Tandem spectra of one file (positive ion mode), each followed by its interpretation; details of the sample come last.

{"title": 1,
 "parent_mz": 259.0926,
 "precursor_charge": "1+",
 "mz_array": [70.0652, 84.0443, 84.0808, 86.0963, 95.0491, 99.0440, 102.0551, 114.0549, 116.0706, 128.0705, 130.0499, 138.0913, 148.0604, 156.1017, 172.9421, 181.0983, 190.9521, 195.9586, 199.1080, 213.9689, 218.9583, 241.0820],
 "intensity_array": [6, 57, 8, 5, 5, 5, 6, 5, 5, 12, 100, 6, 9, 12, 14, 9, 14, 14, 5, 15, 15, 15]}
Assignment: The ion is C10H15N2O6+. Likely class: Carboxylic acids and derivatives. Confidence 1.00. tR 23 s.
Peak formulas, by exact mass: 241.0820 = C10H13N2O5+ | 156.1017 = C8H14NO2+ | 148.0604 = C5H10NO4+ | 138.0913 = C8H12NO+ | 130.0499 = C5H8NO3+ | 128.0705 = C6H10NO2+ | 116.0706 = C5H10NO2+ | 114.0549 = C5H8NO2+ | 102.0551 = C4H8NO2+ | 99.0440 = C5H7O2+ | 95.0491 = C6H7O+ | 86.0963 = C5H12N+ | 84.0808 = C5H10N+ | 84.0443 = C4H6NO+ | 70.0652 = C4H8N+

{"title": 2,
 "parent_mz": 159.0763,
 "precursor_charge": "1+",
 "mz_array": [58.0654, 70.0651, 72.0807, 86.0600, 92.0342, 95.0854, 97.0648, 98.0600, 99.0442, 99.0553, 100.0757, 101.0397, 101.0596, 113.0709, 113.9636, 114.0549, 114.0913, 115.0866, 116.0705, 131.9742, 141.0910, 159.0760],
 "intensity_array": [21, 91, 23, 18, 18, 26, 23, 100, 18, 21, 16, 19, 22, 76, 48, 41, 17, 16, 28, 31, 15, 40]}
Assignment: Ion C6H11N2O3+, likely [M+H]+ of C6H10N2O3; structure open. Confidence 0.86. tR 20 s.
Peak formulas, by exact mass: 159.0760 = C6H11N2O3+ precursor | 116.0705 = C5H10NO2+ | 115.0866 = C5H11N2O+ | 114.0549 = C5H8NO2+ | 113.0709 = C5H9N2O+ | 101.0596 = C5H9O2+ | 100.0757 = C5H10NO+ | 99.0553 = C4H7N2O+ | 99.0442 = C5H7O2+ | 98.0600 = C5H8NO+ | 92.0342 = C2H6NO3+ | 86.0600 = C4H8NO+ | 72.0807 = C4H10N+ | 70.0651 = C4H8N+ | 58.0654 = C3H8N+

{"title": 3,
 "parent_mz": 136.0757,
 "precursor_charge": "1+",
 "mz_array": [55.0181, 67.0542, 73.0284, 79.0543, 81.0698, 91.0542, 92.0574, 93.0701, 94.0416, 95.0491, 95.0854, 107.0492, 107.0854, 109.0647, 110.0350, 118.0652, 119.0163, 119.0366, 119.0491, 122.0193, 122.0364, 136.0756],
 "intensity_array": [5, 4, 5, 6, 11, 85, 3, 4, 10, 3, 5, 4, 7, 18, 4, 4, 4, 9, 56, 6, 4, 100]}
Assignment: The ion is C8H10NO+. May be an in-source fragment. Confidence 1.00. tR 21 s.
Peak formulas, by exact mass: 136.0756 = C8H10NO+ precursor | 119.0491 = C8H7O+ | 118.0652 = C8H8N+ | 109.0647 = C7H9O+ | 107.0492 = C7H7O+ | 94.0416 = C6H6O+• | 93.0701 = C7H9+ | 91.0542 = C7H7+ | 81.0698 = C6H9+ | 79.0543 = C6H7+ | 67.0542 = C5H7+ | 55.0181 = C3H3O+

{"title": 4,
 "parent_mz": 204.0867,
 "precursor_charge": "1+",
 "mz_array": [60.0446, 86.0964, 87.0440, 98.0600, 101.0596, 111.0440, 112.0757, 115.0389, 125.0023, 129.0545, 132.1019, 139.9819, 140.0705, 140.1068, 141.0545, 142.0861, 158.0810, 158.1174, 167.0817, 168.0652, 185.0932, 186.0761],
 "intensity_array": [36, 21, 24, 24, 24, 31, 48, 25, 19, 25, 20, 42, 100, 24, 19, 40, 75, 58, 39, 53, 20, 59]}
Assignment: The ion is C8H14NO5+. Likely class: Carboxylic acids and derivatives. Confidence 1.00. tR 33 s.
Peak formulas, by exact mass: 186.0761 = C8H12NO4+ | 168.0652 = C8H10NO3+ | 158.0810 = C7H12NO3+ | 142.0861 = C7H12NO2+ | 141.0545 = C7H9O3+ | 140.0705 = C7H10NO2+ | 132.1019 = C6H14NO2+ | 129.0545 = C6H9O3+ | 115.0389 = C5H7O3+ | 112.0757 = C6H10NO+ | 111.0440 = C6H7O2+ | 101.0596 = C5H9O2+ | 98.0600 = C5H8NO+ | 87.0440 = C4H7O2+ | 86.0964 = C5H12N+ | 60.0446 = C2H6NO+

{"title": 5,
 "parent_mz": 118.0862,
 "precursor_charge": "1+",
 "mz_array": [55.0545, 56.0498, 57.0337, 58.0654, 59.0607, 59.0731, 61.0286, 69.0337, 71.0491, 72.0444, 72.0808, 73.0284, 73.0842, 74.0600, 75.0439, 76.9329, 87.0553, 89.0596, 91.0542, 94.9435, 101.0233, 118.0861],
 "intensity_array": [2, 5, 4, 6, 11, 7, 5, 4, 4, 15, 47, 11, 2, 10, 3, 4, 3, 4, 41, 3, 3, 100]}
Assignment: The ion is C5H12NO2+. Confidence 1.00. tR 7 s.
Peak formulas, by exact mass: 118.0861 = C5H12NO2+ precursor | 89.0596 = C4H9O2+ | 75.0439 = C3H7O2+ | 74.0600 = C3H8NO+ | 73.0284 = C3H5O2+ | 72.0808 = C4H10N+ | 72.0444 = C3H6NO+ | 71.0491 = C4H7O+ | 69.0337 = C4H5O+ | 61.0286 = C2H5O2+ | 58.0654 = C3H8N+ | 57.0337 = C3H5O+ | 56.0498 = C3H6N+ | 55.0545 = C4H7+

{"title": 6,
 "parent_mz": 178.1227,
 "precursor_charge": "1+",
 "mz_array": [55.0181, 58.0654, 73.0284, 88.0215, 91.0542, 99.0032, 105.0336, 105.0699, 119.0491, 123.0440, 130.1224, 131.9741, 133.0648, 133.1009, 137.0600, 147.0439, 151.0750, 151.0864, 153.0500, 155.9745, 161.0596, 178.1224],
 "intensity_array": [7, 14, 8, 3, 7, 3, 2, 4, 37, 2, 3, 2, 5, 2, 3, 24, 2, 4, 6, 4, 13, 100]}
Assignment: The ion is C11H16NO+. Confidence 0.94. tR 30 s.
Peak formulas, by exact mass: 178.1224 = C11H16NO+ precursor | 133.1009 = C10H13+ | 133.0648 = C9H9O+ | 119.0491 = C8H7O+ | 105.0699 = C8H9+ | 105.0336 = C7H5O+ | 91.0542 = C7H7+ | 58.0654 = C3H8N+ | 55.0181 = C3H3O+
Ranked candidates for C11H16NO [M]+: trimethyl(phenacyl)azanium, C[N+](C)(C)CC(=O)c1ccccc1 (33%) | other (67%)

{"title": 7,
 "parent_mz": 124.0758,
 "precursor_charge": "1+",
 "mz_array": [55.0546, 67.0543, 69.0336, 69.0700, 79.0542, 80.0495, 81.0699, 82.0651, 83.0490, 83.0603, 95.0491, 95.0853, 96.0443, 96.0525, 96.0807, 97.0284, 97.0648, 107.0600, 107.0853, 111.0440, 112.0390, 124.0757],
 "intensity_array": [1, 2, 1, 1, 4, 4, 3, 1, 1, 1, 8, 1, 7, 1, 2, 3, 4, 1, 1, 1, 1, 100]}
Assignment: The ion is C7H10NO+. Confidence 0.97. tR 21 s.
Peak formulas, by exact mass: 124.0757 = C7H10NO+ precursor | 97.0648 = C6H9O+ | 96.0807 = C6H10N+ | 96.0443 = C5H6NO+ | 95.0491 = C6H7O+ | 83.0490 = C5H7O+ | 82.0651 = C5H8N+ | 81.0699 = C6H9+ | 80.0495 = C5H6N+ | 79.0542 = C6H7+ | 69.0700 = C5H9+ | 69.0336 = C4H5O+ | 67.0543 = C5H7+ | 55.0546 = C4H7+

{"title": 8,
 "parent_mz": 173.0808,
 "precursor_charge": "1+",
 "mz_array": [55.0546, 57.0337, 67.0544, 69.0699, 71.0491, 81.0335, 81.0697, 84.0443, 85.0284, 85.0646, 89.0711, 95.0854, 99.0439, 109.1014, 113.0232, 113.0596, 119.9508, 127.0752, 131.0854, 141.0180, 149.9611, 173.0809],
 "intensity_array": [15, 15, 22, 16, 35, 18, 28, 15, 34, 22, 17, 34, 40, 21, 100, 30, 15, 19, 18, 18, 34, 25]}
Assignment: The ion is C8H13O4+. Confidence 0.99. tR 10 s.
Peak formulas, by exact mass: 173.0809 = C8H13O4+ precursor | 127.0752 = C7H11O2+ | 113.0596 = C6H9O2+ | 113.0232 = C5H5O3+ | 99.0439 = C5H7O2+ | 95.0854 = C7H11+ | 85.0646 = C5H9O+ | 85.0284 = C4H5O2+ | 81.0697 = C6H9+ | 81.0335 = C5H5O+ | 71.0491 = C4H7O+ | 69.0699 = C5H9+ | 67.0544 = C5H7+ | 57.0337 = C3H5O+ | 55.0546 = C4H7+

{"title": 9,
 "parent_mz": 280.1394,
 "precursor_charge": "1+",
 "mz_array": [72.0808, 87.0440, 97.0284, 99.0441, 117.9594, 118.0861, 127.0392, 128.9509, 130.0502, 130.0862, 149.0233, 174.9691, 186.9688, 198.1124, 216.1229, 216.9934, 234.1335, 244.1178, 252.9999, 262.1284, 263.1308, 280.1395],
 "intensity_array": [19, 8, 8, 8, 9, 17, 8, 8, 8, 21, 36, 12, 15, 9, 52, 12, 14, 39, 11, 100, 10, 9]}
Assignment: Ion C11H22NO7+, likely [M+H]+ of C11H21NO7; structure open. Likely class: Carboxylic acids and derivatives. Confidence 0.94. tR 22 s.
Peak formulas, by exact mass: 280.1395 = C11H22NO7+ precursor | 262.1284 = C11H20NO6+ | 244.1178 = C11H18NO5+ | 234.1335 = C10H20NO5+ | 216.1229 = C10H18NO4+ | 198.1124 = C10H16NO3+ | 149.0233 = C8H5O3+ | 130.0862 = C6H12NO2+ | 130.0502 = C5H8NO3+ | 127.0392 = C6H7O3+ | 118.0861 = C5H12NO2+ | 99.0441 = C5H7O2+ | 97.0284 = C5H5O2+ | 87.0440 = C4H7O2+ | 72.0808 = C4H10N+

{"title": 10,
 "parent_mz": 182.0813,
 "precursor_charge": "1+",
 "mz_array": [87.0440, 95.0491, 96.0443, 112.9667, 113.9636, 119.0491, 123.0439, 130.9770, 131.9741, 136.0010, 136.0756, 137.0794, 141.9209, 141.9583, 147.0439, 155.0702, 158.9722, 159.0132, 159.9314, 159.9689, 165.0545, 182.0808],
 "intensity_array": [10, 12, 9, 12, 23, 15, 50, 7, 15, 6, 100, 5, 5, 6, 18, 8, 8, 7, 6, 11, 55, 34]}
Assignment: [M+H]+ of C9H11NO3. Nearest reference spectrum Tyrosine, NC(Cc1ccc(O)cc1)C(=O)O; the fit is partial, so an isomer is as likely. Belongs to Organic acids and derivatives > Carboxylic acids and derivatives. tR 17 s.
Peak formulas, by exact mass: 182.0808 = C9H12NO3+ precursor | 165.0545 = C9H9O3+ | 147.0439 = C9H7O2+ | 136.0756 = C8H10NO+ | 123.0439 = C7H7O2+ | 119.0491 = C8H7O+ | 95.0491 = C6H7O+

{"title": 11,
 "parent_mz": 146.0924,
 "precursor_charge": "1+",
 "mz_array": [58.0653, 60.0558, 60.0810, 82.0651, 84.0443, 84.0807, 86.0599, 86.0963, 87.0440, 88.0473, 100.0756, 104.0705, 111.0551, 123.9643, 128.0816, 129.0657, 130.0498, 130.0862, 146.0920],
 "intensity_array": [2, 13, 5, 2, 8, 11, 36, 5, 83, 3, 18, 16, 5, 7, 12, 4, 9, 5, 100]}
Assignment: Formula C5H11N3O2, ion [M+H]+. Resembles 4-guanidinobutanoic acid (NC(N)=NCCCC(=O)O) but not peak for peak; possibly an isomer. (Organic acids and derivatives > Carboxylic acids and derivatives). tR 17 s.
Peak formulas, by exact mass: 146.0920 = C5H12N3O2+ precursor | 129.0657 = C5H9N2O2+ | 128.0816 = C5H10N3O+ | 111.0551 = C5H7N2O+ | 104.0705 = C4H10NO2+ | 87.0440 = C4H7O2+ | 86.0599 = C4H8NO+ | 60.0810 = C3H10N+

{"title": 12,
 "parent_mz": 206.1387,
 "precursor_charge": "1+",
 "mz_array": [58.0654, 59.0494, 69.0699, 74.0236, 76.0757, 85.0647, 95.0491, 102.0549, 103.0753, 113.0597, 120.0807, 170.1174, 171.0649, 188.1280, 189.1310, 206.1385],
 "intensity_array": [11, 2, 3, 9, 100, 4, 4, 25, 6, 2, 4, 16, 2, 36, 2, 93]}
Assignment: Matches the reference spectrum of Dexpanthenol. Formula C9H19NO4, ion [M+H]+, structure CC(C)(CO)C(O)C(=O)NCCCO. tR 34 s.
Peak formulas, by exact mass: 206.1385 = C9H20NO4+ precursor | 188.1280 = C9H18NO3+ | 170.1174 = C9H16NO2+ | 113.0597 = C6H9O2+ | 103.0753 = C5H11O2+ (piece *C(O)C(C)(C)CO) | 102.0549 = C4H8NO2+ (piece *C(=O)NCCCO) | 95.0491 = C6H7O+ | 85.0647 = C5H9O+ | 76.0757 = C3H10NO+ | 74.0236 = C2H4NO2+ | 69.0699 = C5H9+ | 59.0494 = C3H7O+ | 58.0654 = C3H8N+

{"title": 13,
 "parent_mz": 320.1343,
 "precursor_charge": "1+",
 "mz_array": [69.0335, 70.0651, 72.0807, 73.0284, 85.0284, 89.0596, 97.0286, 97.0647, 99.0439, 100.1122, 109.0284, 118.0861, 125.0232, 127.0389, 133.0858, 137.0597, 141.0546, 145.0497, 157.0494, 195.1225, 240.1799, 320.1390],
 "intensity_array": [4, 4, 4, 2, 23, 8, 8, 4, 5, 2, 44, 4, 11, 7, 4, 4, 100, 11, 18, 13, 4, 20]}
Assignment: Ion C13H22NO8+, likely [M+NH4]+ of C13H18O8; structure open. Likely class: Organooxygen compounds. Confidence 0.96. tR 29 s.
Peak formulas, by exact mass: 195.1225 = C8H19O5+ | 157.0494 = C7H9O4+ | 145.0497 = C6H9O4+ | 141.0546 = C7H9O3+ | 133.0858 = C6H13O3+ | 127.0389 = C6H7O3+ | 125.0232 = C6H5O3+ | 109.0284 = C6H5O2+ | 99.0439 = C5H7O2+ | 97.0286 = C5H5O2+ | 89.0596 = C4H9O2+ | 85.0284 = C4H5O2+ | 69.0335 = C4H5O+
Ranked candidates for C13H18O8 [M+NH4]+: Methoxybenzenediol + O-Hex, COc1cc(O)ccc1OC1OC(CO)C(O)C(O)C1O (26%) | COc1cc(O)cc(OC2OC(CO)C(O)C(O)C2O)c1 (13%) | Tachioside, COc1cc(OC2OC(CO)C(O)C(O)C2O)ccc1O (12%) | COc1ccc(O)c(OC2OC(CO)C(O)C(O)C2O)c1 (7%) | COc1c(O)cccc1OC1OC(CO)C(O)C(O)C1O (6%) | other (36%)

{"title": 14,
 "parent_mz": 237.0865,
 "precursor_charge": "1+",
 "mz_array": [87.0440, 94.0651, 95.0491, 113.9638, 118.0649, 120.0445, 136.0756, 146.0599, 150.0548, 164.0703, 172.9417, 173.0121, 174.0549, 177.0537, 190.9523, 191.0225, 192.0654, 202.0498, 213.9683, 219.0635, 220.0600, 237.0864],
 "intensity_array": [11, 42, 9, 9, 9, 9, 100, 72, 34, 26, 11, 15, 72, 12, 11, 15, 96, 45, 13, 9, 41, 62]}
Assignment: [M+H]+ of C11H12N2O4. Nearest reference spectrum Formylkynurenine, NC(CC(=O)c1ccccc1NC=O)C(=O)O; the fit is partial, so an isomer is as likely. tR 32 s.
Peak formulas, by exact mass: 237.0864 = C11H13N2O4+ precursor | 220.0600 = C11H10NO4+ | 202.0498 = C11H8NO3+ | 192.0654 = C10H10NO3+ | 174.0549 = C10H8NO2+ | 164.0703 = C9H10NO2+ | 150.0548 = C8H8NO2+ | 146.0599 = C9H8NO+ | 136.0756 = C8H10NO+ | 120.0445 = C7H6NO+ | 118.0649 = C8H8N+ | 94.0651 = C6H8N+

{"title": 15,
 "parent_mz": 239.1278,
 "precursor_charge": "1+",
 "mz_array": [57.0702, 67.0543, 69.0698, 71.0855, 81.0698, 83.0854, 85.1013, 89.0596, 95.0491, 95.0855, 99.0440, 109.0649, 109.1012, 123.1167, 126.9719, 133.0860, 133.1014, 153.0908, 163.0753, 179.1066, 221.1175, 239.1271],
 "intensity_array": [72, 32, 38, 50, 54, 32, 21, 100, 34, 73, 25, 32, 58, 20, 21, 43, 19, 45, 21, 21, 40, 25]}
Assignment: Ion C13H19O4+, likely [M+H]+ of C13H18O4; structure open. Confidence 0.92. tR 8 s.
Peak formulas, by exact mass: 239.1271 = C13H19O4+ precursor | 221.1175 = C13H17O3+ | 179.1066 = C11H15O2+ | 163.0753 = C10H11O2+ | 153.0908 = C9H13O2+ | 133.1014 = C10H13+ | 133.0860 = C6H13O3+ | 123.1167 = C9H15+ | 109.1012 = C8H13+ | 109.0649 = C7H9O+ | 99.0440 = C5H7O2+ | 95.0855 = C7H11+ | 95.0491 = C6H7O+ | 89.0596 = C4H9O2+ | 85.1013 = C6H13+ | 83.0854 = C6H11+ | 81.0698 = C6H9+ | 71.0855 = C5H11+ | 69.0698 = C5H9+ | 67.0543 = C5H7+ | 57.0702 = C4H9+

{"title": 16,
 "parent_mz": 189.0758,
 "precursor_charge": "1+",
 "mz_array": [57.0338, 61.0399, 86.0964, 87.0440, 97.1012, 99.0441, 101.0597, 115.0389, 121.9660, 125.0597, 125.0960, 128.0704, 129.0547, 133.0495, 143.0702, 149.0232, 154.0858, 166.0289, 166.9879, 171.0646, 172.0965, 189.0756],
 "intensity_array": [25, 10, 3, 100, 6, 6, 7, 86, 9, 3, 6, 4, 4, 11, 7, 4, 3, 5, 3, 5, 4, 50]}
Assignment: The ion is C8H13O5+. Confidence 0.97. tR 31 s.
Peak formulas, by exact mass: 189.0756 = C8H13O5+ precursor | 171.0646 = C8H11O4+ | 143.0702 = C7H11O3+ | 133.0495 = C5H9O4+ | 129.0547 = C6H9O3+ | 115.0389 = C5H7O3+ | 101.0597 = C5H9O2+ | 99.0441 = C5H7O2+ | 87.0440 = C4H7O2+ | 57.0338 = C3H5O+

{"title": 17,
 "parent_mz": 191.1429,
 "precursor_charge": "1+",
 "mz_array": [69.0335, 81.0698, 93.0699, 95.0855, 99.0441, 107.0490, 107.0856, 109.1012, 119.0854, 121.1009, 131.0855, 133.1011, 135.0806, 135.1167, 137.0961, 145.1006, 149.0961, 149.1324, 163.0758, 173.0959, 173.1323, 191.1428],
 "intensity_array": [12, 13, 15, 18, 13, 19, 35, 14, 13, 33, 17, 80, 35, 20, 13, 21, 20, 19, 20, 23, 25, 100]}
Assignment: The ion is C13H19O+. Confidence 1.00. tR 12 s.
Peak formulas, by exact mass: 191.1428 = C13H19O+ precursor | 173.1323 = C13H17+ | 149.1324 = C11H17+ | 149.0961 = C10H13O+ | 145.1006 = C11H13+ | 137.0961 = C9H13O+ | 135.1167 = C10H15+ | 135.0806 = C9H11O+ | 133.1011 = C10H13+ | 131.0855 = C10H11+ | 121.1009 = C9H13+ | 119.0854 = C9H11+ | 109.1012 = C8H13+ | 107.0856 = C8H11+ | 107.0490 = C7H7O+ | 95.0855 = C7H11+ | 93.0699 = C7H9+ | 81.0698 = C6H9+ | 69.0335 = C4H5O+

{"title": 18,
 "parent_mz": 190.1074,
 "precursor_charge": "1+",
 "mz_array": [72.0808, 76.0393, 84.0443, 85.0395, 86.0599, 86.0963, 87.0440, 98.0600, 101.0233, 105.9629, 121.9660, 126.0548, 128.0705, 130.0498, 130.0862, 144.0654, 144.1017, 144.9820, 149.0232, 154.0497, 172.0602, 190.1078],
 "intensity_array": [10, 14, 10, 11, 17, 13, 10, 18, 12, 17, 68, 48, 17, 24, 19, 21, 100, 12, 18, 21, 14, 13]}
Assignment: The ion is C8H16NO4+. Likely class: Carboxylic acids and derivatives. Confidence 1.00. tR 24 s.
Peak formulas, by exact mass: 190.1078 = C8H16NO4+ precursor | 144.1017 = C7H14NO2+ | 144.0654 = C6H10NO3+ | 130.0862 = C6H12NO2+ | 130.0498 = C5H8NO3+ | 128.0705 = C6H10NO2+ | 126.0548 = C6H8NO2+ | 101.0233 = C4H5O3+ | 98.0600 = C5H8NO+ | 87.0440 = C4H7O2+ | 86.0963 = C5H12N+ | 86.0599 = C4H8NO+ | 84.0443 = C4H6NO+ | 76.0393 = C2H6NO2+ | 72.0808 = C4H10N+

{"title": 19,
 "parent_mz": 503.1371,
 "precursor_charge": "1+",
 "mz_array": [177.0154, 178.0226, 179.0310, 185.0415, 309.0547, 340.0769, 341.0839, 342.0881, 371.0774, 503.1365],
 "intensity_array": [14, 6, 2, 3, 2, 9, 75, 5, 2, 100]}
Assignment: Ion C19H28NaO14+, likely [M+Na]+ of C19H28O14; structure open. Likely class: Organooxygen compounds. Confidence 0.99. tR 29 s.
Peak formulas, by exact mass: 503.1365 = C19H28NaO14+ precursor | 341.0839 = C13H18NaO9+ | 340.0769 = C13H17NaO9+• | 177.0154 = C7H6NaO4+
Ranked candidates for C19H28O14 [M+Na]+: COc1cc(O)cc(OC2OC(CO)C(O)C(O)C2O)c1OC1OC(CO)C(O)C(O)C1O (in silico) (11%) | COc1c(OC2OC(CO)C(O)C(O)C2O)ccc(OC2OC(CO)C(O)C(O)C2O)c1O (in silico) (4%) | COc1cc(OC2OC(CO)C(O)C(O)C2O)cc(O)c1OC1OC(CO)C(O)C(O)C1O (in silico) (4%) | other (81%)

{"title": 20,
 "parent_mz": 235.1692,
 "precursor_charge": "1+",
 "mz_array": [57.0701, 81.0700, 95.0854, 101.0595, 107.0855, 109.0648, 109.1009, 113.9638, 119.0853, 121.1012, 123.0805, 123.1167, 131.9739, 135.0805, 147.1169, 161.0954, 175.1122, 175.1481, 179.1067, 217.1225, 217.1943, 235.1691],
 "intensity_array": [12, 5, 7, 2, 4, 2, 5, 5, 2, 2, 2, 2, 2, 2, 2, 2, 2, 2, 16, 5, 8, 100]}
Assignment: Ion C15H23O2+, likely [M+H]+ of C15H22O2; structure open. Confidence 0.92. tR 8 s.
Peak formulas, by exact mass: 235.1691 = C15H23O2+ precursor | 179.1067 = C11H15O2+ | 175.1481 = C13H19+ | 175.1122 = C12H15O+ | 161.0954 = C11H13O+ | 147.1169 = C11H15+ | 135.0805 = C9H11O+ | 123.1167 = C9H15+ | 123.0805 = C8H11O+ | 121.1012 = C9H13+ | 119.0853 = C9H11+ | 109.1009 = C8H13+ | 109.0648 = C7H9O+ | 107.0855 = C8H11+ | 101.0595 = C5H9O2+ | 95.0854 = C7H11+ | 81.0700 = C6H9+ | 57.0701 = C4H9+
Ranked candidates for C15H22O2 [M+H]+: 3,5-Ditert-butyl-4-hydroxybenzaldehyde, CC(C)(C)c1cc(C=O)cc(C(C)(C)C)c1O (10%) | 3,5-Di-tert-butylsalicylaldehyde, CC(C)(C)c1cc(C=O)c(O)c(C(C)(C)C)c1 (10%) | 3,5-Di-tert-butylbenzoic acid, CC(C)(C)c1cc(C(=O)O)cc(C(C)(C)C)c1 (4%) | other (76%)

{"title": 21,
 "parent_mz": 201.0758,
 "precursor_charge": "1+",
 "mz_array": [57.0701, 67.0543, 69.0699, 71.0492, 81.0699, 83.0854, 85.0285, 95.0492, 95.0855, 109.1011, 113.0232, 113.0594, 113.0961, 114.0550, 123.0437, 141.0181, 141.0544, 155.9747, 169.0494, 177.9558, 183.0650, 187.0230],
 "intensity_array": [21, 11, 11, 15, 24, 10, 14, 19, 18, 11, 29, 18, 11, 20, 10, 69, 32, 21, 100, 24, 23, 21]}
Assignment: The ion is C9H13O5+. Confidence 0.96. tR 8 s.
Peak formulas, by exact mass: 183.0650 = C9H11O4+ | 169.0494 = C8H9O4+ | 141.0544 = C7H9O3+ | 141.0181 = C6H5O4+ | 123.0437 = C7H7O2+ | 113.0961 = C7H13O+ | 113.0594 = C6H9O2+ | 113.0232 = C5H5O3+ | 95.0855 = C7H11+ | 95.0492 = C6H7O+ | 85.0285 = C4H5O2+ | 83.0854 = C6H11+ | 81.0699 = C6H9+ | 71.0492 = C4H7O+ | 69.0699 = C5H9+ | 67.0543 = C5H7+ | 57.0701 = C4H9+

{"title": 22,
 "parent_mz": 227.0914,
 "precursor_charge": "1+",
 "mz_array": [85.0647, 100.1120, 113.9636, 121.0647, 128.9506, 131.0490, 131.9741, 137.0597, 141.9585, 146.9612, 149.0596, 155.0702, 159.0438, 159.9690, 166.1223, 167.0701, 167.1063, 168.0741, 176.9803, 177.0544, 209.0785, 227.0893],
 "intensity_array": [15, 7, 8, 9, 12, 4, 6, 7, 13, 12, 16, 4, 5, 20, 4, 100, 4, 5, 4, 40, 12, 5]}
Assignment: Ion C11H15O5+, likely [M+H]+ of C11H14O5; structure open. Confidence 0.95. tR 27 s.
Peak formulas, by exact mass: 227.0893 = C11H15O5+ precursor | 177.0544 = C10H9O3+ | 167.0701 = C9H11O3+ | 159.0438 = C10H7O2+ | 155.0702 = C8H11O3+ | 149.0596 = C9H9O2+ | 137.0597 = C8H9O2+ | 121.0647 = C8H9O+ | 85.0647 = C5H9O+

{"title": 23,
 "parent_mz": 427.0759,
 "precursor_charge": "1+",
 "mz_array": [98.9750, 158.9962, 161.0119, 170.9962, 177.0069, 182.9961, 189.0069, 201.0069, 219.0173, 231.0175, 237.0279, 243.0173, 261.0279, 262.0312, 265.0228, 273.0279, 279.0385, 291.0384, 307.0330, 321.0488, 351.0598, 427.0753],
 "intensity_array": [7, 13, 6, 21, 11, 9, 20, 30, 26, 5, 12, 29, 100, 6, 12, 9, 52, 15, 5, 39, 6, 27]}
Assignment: No annotation. tR 17 s.

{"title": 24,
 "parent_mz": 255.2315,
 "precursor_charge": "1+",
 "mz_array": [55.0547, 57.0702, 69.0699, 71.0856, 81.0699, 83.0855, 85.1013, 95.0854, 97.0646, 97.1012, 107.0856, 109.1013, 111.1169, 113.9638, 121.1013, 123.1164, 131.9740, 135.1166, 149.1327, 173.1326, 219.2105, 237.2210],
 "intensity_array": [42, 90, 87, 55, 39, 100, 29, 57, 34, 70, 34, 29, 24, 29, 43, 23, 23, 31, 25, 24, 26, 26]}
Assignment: The ion is C16H31O2+. Likely class: Fatty Acyls. Confidence 1.00. tR 7 s.
Peak formulas, by exact mass: 237.2210 = C16H29O+ | 219.2105 = C16H27+ | 135.1166 = C10H15+ | 123.1164 = C9H15+ | 121.1013 = C9H13+ | 111.1169 = C8H15+ | 109.1013 = C8H13+ | 107.0856 = C8H11+ | 97.1012 = C7H13+ | 97.0646 = C6H9O+ | 95.0854 = C7H11+ | 85.1013 = C6H13+ | 83.0855 = C6H11+ | 81.0699 = C6H9+ | 71.0856 = C5H11+ | 69.0699 = C5H9+ | 57.0702 = C4H9+ | 55.0547 = C4H7+

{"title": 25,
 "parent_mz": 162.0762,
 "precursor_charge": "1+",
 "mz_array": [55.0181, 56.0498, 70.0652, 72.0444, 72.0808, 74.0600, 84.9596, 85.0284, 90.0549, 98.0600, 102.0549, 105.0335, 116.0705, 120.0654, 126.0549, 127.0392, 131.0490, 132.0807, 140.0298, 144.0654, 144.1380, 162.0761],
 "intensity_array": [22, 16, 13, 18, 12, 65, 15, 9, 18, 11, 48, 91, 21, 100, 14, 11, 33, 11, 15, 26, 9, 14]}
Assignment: Ion C6H12NO4+, likely [M+H]+ of C6H11NO4; structure open. Likely class: Carboxylic acids and derivatives. Confidence 0.98. tR 21 s.
Peak formulas, by exact mass: 162.0761 = C6H12NO4+ precursor | 144.0654 = C6H10NO3+ | 127.0392 = C6H7O3+ | 126.0549 = C6H8NO2+ | 120.0654 = C4H10NO3+ | 116.0705 = C5H10NO2+ | 102.0549 = C4H8NO2+ | 98.0600 = C5H8NO+ | 90.0549 = C3H8NO2+ | 85.0284 = C4H5O2+ | 74.0600 = C3H8NO+ | 72.0808 = C4H10N+ | 72.0444 = C3H6NO+ | 70.0652 = C4H8N+ | 56.0498 = C3H6N+ | 55.0181 = C3H3O+

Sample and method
Mass spectrometer: Q Exactive
Study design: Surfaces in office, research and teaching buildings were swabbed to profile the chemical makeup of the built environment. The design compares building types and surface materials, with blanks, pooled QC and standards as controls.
This injection: run type: pooled QC; method: C18 positive ESI Q Exactive Plus
Dataset: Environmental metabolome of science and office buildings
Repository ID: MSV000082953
